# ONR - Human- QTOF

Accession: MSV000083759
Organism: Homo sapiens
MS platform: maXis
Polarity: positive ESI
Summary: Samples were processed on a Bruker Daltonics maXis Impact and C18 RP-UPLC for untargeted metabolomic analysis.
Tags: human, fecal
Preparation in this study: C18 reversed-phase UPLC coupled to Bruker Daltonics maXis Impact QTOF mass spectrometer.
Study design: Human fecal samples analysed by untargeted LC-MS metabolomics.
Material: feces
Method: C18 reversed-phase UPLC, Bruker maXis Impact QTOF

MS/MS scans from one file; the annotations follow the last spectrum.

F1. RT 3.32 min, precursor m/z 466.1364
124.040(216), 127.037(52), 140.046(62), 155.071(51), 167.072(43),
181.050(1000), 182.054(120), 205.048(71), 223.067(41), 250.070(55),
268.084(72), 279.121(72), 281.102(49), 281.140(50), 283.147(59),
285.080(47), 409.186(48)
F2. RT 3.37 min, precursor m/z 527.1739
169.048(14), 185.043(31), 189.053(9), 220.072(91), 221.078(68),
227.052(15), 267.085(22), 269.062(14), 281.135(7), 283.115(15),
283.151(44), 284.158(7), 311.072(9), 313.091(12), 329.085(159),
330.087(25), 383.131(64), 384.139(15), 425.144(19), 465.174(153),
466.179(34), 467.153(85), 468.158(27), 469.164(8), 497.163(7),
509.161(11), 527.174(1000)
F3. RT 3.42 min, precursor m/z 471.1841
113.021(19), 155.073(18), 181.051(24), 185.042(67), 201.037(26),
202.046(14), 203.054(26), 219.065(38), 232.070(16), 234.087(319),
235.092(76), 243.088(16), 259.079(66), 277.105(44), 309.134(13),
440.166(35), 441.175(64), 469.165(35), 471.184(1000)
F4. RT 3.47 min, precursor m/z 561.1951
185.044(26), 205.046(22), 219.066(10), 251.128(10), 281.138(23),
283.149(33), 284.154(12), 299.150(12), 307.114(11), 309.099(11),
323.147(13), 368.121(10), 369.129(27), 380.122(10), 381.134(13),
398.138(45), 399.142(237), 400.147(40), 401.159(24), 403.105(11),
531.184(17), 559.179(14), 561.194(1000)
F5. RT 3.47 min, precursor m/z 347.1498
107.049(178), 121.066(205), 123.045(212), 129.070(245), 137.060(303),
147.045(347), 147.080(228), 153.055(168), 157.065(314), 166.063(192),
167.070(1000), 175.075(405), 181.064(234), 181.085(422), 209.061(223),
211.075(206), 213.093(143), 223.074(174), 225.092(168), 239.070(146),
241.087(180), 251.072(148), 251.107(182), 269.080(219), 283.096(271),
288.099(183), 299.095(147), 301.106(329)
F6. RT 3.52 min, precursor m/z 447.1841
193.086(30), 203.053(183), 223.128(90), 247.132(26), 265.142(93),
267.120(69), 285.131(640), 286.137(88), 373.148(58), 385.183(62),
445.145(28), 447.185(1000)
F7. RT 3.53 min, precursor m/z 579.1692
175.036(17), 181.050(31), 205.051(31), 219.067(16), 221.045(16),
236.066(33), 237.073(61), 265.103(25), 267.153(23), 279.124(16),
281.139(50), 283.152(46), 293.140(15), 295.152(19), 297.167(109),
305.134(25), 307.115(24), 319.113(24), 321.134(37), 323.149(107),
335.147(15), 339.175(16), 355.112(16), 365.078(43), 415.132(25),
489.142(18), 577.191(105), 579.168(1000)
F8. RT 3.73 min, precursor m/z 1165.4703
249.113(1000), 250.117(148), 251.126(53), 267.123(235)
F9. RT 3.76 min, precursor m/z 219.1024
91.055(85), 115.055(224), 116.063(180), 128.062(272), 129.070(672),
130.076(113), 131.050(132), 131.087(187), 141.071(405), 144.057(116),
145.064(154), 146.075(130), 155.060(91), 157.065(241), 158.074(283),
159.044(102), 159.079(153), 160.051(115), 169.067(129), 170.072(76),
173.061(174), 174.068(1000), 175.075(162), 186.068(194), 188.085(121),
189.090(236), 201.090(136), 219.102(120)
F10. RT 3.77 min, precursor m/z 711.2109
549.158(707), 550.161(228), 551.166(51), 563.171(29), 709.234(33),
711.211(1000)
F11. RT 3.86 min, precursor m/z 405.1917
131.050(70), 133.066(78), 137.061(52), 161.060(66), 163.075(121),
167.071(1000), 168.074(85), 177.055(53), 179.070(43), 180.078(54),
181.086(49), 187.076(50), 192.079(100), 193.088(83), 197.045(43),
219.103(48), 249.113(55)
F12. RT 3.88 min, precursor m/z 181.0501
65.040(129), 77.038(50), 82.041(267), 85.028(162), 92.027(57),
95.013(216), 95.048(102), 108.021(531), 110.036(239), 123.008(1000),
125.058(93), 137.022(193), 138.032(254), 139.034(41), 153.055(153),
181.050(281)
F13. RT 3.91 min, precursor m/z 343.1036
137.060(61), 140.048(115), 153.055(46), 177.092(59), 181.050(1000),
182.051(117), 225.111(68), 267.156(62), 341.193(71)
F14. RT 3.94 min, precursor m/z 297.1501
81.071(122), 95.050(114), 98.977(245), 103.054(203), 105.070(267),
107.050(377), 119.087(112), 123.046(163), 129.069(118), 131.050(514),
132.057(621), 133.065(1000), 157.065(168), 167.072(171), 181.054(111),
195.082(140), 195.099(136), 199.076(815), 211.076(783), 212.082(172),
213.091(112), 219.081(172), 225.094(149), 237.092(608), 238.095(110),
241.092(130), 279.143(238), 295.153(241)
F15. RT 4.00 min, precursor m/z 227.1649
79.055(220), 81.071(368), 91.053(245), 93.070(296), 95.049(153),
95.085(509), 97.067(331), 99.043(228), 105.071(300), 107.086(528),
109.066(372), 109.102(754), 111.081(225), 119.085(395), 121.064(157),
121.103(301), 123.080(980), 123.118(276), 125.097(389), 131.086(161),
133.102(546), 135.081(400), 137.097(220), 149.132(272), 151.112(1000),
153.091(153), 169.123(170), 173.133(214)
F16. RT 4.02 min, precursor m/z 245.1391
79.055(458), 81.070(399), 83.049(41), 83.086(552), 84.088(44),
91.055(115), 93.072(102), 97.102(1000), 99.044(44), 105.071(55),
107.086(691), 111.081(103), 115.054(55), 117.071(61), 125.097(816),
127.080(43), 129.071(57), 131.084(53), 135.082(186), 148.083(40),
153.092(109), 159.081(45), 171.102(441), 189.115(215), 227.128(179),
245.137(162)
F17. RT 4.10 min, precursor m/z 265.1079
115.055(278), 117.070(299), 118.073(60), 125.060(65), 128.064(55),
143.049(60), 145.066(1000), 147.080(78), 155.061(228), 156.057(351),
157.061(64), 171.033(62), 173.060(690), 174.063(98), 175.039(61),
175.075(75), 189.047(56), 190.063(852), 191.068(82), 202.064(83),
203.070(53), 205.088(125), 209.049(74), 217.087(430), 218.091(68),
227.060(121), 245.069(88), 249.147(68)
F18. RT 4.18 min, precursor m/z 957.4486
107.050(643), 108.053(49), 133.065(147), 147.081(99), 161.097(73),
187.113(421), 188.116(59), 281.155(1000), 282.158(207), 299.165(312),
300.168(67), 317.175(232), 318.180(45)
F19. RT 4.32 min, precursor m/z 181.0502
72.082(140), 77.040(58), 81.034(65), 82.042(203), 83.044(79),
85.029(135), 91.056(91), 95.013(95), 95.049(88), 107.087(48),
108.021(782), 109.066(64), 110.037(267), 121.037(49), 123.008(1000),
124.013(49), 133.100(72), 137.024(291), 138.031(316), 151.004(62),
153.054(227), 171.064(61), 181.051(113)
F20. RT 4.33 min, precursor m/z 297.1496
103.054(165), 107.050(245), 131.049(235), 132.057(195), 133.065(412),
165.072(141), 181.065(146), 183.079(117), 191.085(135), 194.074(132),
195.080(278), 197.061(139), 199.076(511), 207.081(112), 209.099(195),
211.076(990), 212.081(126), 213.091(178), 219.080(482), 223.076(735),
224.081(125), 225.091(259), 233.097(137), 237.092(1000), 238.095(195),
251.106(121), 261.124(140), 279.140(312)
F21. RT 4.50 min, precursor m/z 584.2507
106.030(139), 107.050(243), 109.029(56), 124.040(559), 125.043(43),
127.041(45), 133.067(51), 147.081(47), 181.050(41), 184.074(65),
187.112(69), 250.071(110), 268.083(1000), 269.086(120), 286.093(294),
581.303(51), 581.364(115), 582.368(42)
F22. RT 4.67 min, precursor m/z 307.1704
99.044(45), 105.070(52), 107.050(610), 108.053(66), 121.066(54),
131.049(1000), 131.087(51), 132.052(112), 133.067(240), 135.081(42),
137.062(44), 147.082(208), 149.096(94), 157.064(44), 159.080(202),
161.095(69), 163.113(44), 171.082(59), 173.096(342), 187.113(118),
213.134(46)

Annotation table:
F1 (466.1364): Likely formula C21H23NO11 ([M+H]+, ion C21H24NO11+). Class: Tannins. Confidence 0.94.
Assigned peaks: 124.040: C6H6NO2+; 155.071: C8H11O3+; 167.072: C9H11O3+; 181.050: C9H9O4+; 205.048: C11H9O4+; 250.070: C12H12NO5+; 268.084: C12H14NO6+; 279.121: C15H19O5+; 281.102: C14H17O6+; 281.140: C15H21O5+
F2 (527.1739): Likely formula C22H32O13 ([M+Na]+, ion C22H32NaO13+). Class: Saccharolipids. Confidence 0.97.
Possible structures for C22H32O13 [M+Na]+ (probability): 10% COc1cc(CCO)cc(OC)c1OC1OC(COC(=O)CC(C)(O)CC(=O)O)C(O)C(O)C1O (in silico); 4% COc1cc(CC(O)CO)ccc1OC1OC(COC(=O)CC(C)(O)CC(=O)O)C(O)C(O)C1O (in silico); 86% none of these
Assigned peaks: 169.048: C6H10NaO4+; 221.078: C10H14NaO4+; 311.072: C12H16NaO8+; 383.131: C16H24NaO9+; 465.174: C21H30NaO10+; 467.153: C20H28NaO11+; 497.163: C21H30NaO12+; 509.161: C22H30NaO12+; 527.174: precursor
F3 (471.1841): Likely formula C20H32O11 ([M+Na]+, ion C20H32NaO11+). Confidence 0.98.
Possible structures for C20H32O11 [M+Na]+ (probability): 16% COc1cc(CCCO)cc(OC)c1OC(CO)COC1OC(CO)C(O)C(O)C1O (in silico); 8% COc1cc(OC(CO)COC2OC(CO)C(O)C(O)C2O)c(OC)cc1CCCO; 76% none of these
Assigned peaks: 113.021: C3H6NaO3+; 181.051: C9H9O4+; 185.042: C6H10NaO5+; 201.037: C6H10NaO6+; 243.088: C11H15O6+; 277.105: C13H18NaO5+; 441.175: C19H30NaO10+; 471.184: precursor
F4 (561.1951): Likely formula C26H34O12 ([M+Na]+, ion C26H34NaO12+). Confidence 0.95.
Assigned peaks: 205.046: C9H10NaO4+; 369.129: C19H22NaO6+; 381.134: C20H22NaO6+; 399.142: C20H24NaO7+; 531.184: C25H32NaO11+; 561.194: precursor
F5 (347.1498): Likely formula C19H22O6 ([M+H]+, ion C19H23O6+).
Assigned peaks: 107.049: C7H7O+; 121.066: C8H9O+; 123.045: C7H7O2+; 129.070: C10H9+; 137.060: C8H9O2+; 147.045: C9H7O2+; 147.080: C10H11O+; 153.055: C8H9O3+; 157.065: C11H9O+; 167.070: C9H11O3+; 175.075: C11H11O2+; 181.064: C13H9O+; 181.085: C10H13O3+; 211.075: C14H11O2+; 213.093: C14H13O2+; 225.092: C15H13O2+; 241.087: C15H13O3+; 251.072: C16H11O3+; 251.107: C17H15O2+; 269.080: C16H13O4+; 283.096: C17H15O4+; 299.095: C17H15O5+; 301.106: C17H17O5+
F6 (447.1841): Likely formula C18H32O11 ([M+Na]+, ion C18H32NaO11+).
Assigned peaks: 203.053: C6H12NaO6+; 267.120: C12H20NaO5+; 285.131: C12H22NaO6+; 385.183: C17H30NaO8+; 447.185: precursor
F7 (579.1692): Likely formula C25H32O14 ([M+Na]+, ion C25H32NaO14+). Class: Tannins. Confidence 0.91.
Possible structures for C25H32O14 [M+Na]+ (probability): 18% COc1cc(C(O)C(O)CO)ccc1OC1OC(COC(=O)c2cc(OC)c(O)c(OC)c2)C(O)C(O)C1O (in silico); 82% none of these
Assigned peaks: 175.036: C8H8NaO3+; 205.051: C11H9O4+; 219.067: C12H11O4+; 237.073: C10H14NaO5+; 293.140: C16H21O5+; 355.112: C18H20NaO6+; 579.168: precursor
F8 (1165.4703): Composition C56H77O26+; not identified further. Class: Lignan glycosides. Confidence 1.00.
Possible structures for C28H38O13 [2M+H]+ (probability): 30% Lyoniresinol 9'-glucoside, COc1cc(C2c3c(cc(OC)c(O)c3OC)CC(CO)C2COC2OC(CO)C(O)C(O)C2O)cc(OC)c1O; 12% Lyoniresinol 9-glucoside, COc1cc(C2c3c(cc(OC)c(O)c3OC)CC(COC3OC(CO)C(O)C(O)C3O)C2CO)cc(OC)c1O; 3% COc1cc(C2c3c(cc(OC)c(OC)c3O)CC(COC3OC(CO)C(O)C(O)C3O)C2CO)cc(O)c1OC; 55% none of these
Assigned peaks: 249.113: C14H17O4+; 251.126: C14H19O4+; 267.123: C14H19O5+
F9 (219.1024): Composition C13H15O3+; not identified further. Confidence 1.00.
Assigned peaks: 91.055: C7H7+; 115.055: C9H7+; 129.070: C10H9+; 131.050: C9H7O+; 131.087: C10H11+; 141.071: C11H9+; 145.064: C10H9O+; 157.065: C11H9O+; 159.044: C10H7O2+; 169.067: C12H9O+; 173.061: C11H9O2+; 175.075: C11H11O2+; 189.090: C12H13O2+; 201.090: C13H13O2+; 219.102: precursor
F10 (711.2109): Likely formula C30H40O18 ([M+Na]+, ion C30H40NaO18+). Class: Tannins.
Possible structures for C30H40O18 [M+Na]+ (probability): 13% COc1cc(OC2OC(COC(=O)c3cc(OC)c(OC4OC(CO)C(O)C(O)C4O)c(OC)c3)C(O)C(O)C2O)cc(OC)c1OC (in silico); 10% COc1cc(C(=O)OCC2OC(Oc3c(OC)cc(CO)cc3OC)C(O)C(O)C2O)cc(OC)c1OC1OC(CO)C(O)C(O)C1O (in silico); 77% none of these
Assigned peaks: 549.158: C24H30NaO13+; 563.171: C25H32NaO13+; 711.211: precursor
F11 (405.1917): Composition C22H29O7+; not identified further. Confidence 1.00.
Assigned peaks: 131.050: C9H7O+; 133.066: C9H9O+; 137.061: C8H9O2+; 161.060: C10H9O2+; 163.075: C10H11O2+; 167.071: C9H11O3+; 177.055: C10H9O3+; 179.070: C10H11O3+; 181.086: C10H13O3+; 187.076: C12H11O2+; 193.088: C11H13O3+; 197.045: C9H9O5+; 219.103: C13H15O3+; 249.113: C14H17O4+
F12 (181.0501): Composition C9H9O4+; not identified further. Class: Benzene and substituted derivatives. Possibly formed in the source. Confidence 1.00.
Assigned peaks: 65.040: C5H5+; 77.038: C6H5+; 85.028: C4H5O2+; 95.013: C5H3O2+; 95.048: C6H7O+; 125.058: C7H9O2+; 137.022: C7H5O3+; 153.055: C8H9O3+; 181.050: precursor
F13 (343.1036): Composition C15H19O9+; not identified further. Confidence 0.98.
Assigned peaks: 137.060: C8H9O2+; 153.055: C8H9O3+; 177.092: C11H13O2+; 181.050: C9H9O4+; 225.111: C12H17O4+
F14 (297.1501): Composition C19H21O3+; not identified further. Confidence 1.00.
Assigned peaks: 81.071: C6H9+; 95.050: C6H7O+; 103.054: C8H7+; 105.070: C8H9+; 107.050: C7H7O+; 119.087: C9H11+; 123.046: C7H7O2+; 129.069: C10H9+; 131.050: C9H7O+; 133.065: C9H9O+; 157.065: C11H9O+; 167.072: C9H11O3+; 195.082: C14H11O+; 199.076: C13H11O2+; 211.076: C14H11O2+; 213.091: C14H13O2+; 219.081: C16H11O+; 225.094: C15H13O2+; 237.092: C16H13O2+
F15 (227.1649): Likely formula C13H22O3 ([M+H]+, ion C13H23O3+). Confidence 0.85.
Possible structures for C13H22O3 [M+H]+ (probability): 18% 6,6-dimethyl-2,5,10-undecanetrione, CC(=O)CCCC(C)(C)C(=O)CCC(C)=O; 82% none of these
Assigned peaks: 79.055: C6H7+; 81.071: C6H9+; 91.053: C7H7+; 93.070: C7H9+; 95.049: C6H7O+; 95.085: C7H11+; 97.067: C6H9O+; 99.043: C5H7O2+; 105.071: C8H9+; 107.086: C8H11+; 109.066: C7H9O+; 109.102: C8H13+; 111.081: C7H11O+; 119.085: C9H11+; 121.064: C8H9O+; 121.103: C9H13+; 123.080: C8H11O+; 123.118: C9H15+; 125.097: C8H13O+; 131.086: C10H11+; 133.102: C10H13+; 137.097: C9H13O+; 149.132: C11H17+; 151.112: C10H15O+; 153.091: C9H13O2+; 169.123: C10H17O2+; 173.133: C13H17+
F16 (245.1391): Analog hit: Azelaic acid | O=C(O)CCCCCCCC(=O)O | [M+H]+ | delta +56.0262 | +C3H4O. Likely C12H20O5, observed as [M+H]+. The scaffold is a hypothesis.
Assigned peaks: 79.055: C6H7+; 81.070: C6H9+; 83.049: C5H7O+; 83.086: C6H11+; 91.055: C7H7+; 93.072: C7H9+; 97.102: C7H13+; 107.086: C8H11+; 111.081: C7H11O+; 117.071: C9H9+; 125.097: C8H13O+; 135.082: C9H11O+; 153.092: C9H13O2+; 171.102: C9H15O3+; 227.128: C12H19O4+; 245.137: precursor
F17 (265.1079): Composition C14H17O5+; not identified further. Confidence 0.97.
Possible structures (probability): 6% COC(=O)C=CC=Cc1cc(OC)c(O)c(OC)c1 as [M+H]+; 5% COc1cc(C2OCC3C(O)OCC23)cc(OC)c1O as [M+H-H2O]+; 89% none of these
Assigned peaks: 115.055: C9H7+; 117.070: C9H9+; 125.060: C7H9O2+; 143.049: C10H7O+; 145.066: C10H9O+; 147.080: C10H11O+; 173.060: C11H9O2+; 175.039: C10H7O3+; 175.075: C11H11O2+; 203.070: C12H11O3+; 205.088: C12H13O3+; 217.087: C13H13O3+
F18 (957.4486): Composition C50H69O18+; not identified further.
Possible structures for C25H34O9 [2M+H]+ (probability): 30% OCC1OC(OC(CCc2ccc(O)cc2)CC(O)CCc2ccc(O)cc2)C(O)C(O)C1O; 70% none of these
Assigned peaks: 107.050: C7H7O+; 133.065: C9H9O+; 147.081: C10H11O+; 161.097: C11H13O+; 187.113: C13H15O+; 281.155: C19H21O2+; 299.165: C19H23O3+; 317.175: C19H25O4+
F19 (181.0502): Composition C9H9O4+; not identified further. Class: Benzene and substituted derivatives.
Assigned peaks: 77.040: C6H5+; 81.034: C5H5O+; 85.029: C4H5O2+; 91.056: C7H7+; 95.013: C5H3O2+; 95.049: C6H7O+; 109.066: C7H9O+; 137.024: C7H5O3+; 153.054: C8H9O3+; 181.051: precursor
F20 (297.1496): Composition C19H21O3+; not identified further. Confidence 1.00.
Assigned peaks: 103.054: C8H7+; 107.050: C7H7O+; 131.049: C9H7O+; 133.065: C9H9O+; 165.072: C13H9+; 181.065: C13H9O+; 183.079: C13H11O+; 191.085: C15H11+; 195.080: C14H11O+; 197.061: C13H9O2+; 199.076: C13H11O2+; 207.081: C15H11O+; 209.099: C15H13O+; 211.076: C14H11O2+; 213.091: C14H13O2+; 219.080: C16H11O+; 223.076: C15H11O2+; 225.091: C15H13O2+; 233.097: C17H13O+; 237.092: C16H13O2+; 251.106: C17H15O2+; 279.140: C19H19O2+
F21 (584.2507): Likely formula C31H37NO10 ([M+H]+, ion C31H38NO10+).
Possible structures for C31H37NO10 [M+H]+ (probability): 20% O=C(OCC1OC(OC(CCc2ccc(O)cc2)CC(O)CCc2ccc(O)cc2)C(O)C(O)C1O)c1cccnc1 (in silico); 80% none of these
Assigned peaks: 106.030: C6H4NO+; 107.050: C7H7O+; 109.029: C6H5O2+; 124.040: C6H6NO2+; 127.041: C6H7O3+; 133.067: C9H9O+; 147.081: C10H11O+; 181.050: C9H9O4+; 187.112: C13H15O+; 250.071: C12H12NO5+; 268.083: C12H14NO6+; 286.093: C12H16NO7+
F22 (307.1704): Composition C21H23O2+; not identified further. Confidence 0.98.
Assigned peaks: 99.044: C5H7O2+; 105.070: C8H9+; 107.050: C7H7O+; 121.066: C8H9O+; 131.049: C9H7O+; 131.087: C10H11+; 133.067: C9H9O+; 135.081: C9H11O+; 137.062: C8H9O2+; 147.082: C10H11O+; 149.096: C10H13O+; 157.064: C11H9O+; 159.080: C11H11O+; 161.095: C11H13O+; 163.113: C11H15O+; 171.082: C12H11O+; 173.096: C12H13O+; 187.113: C13H15O+
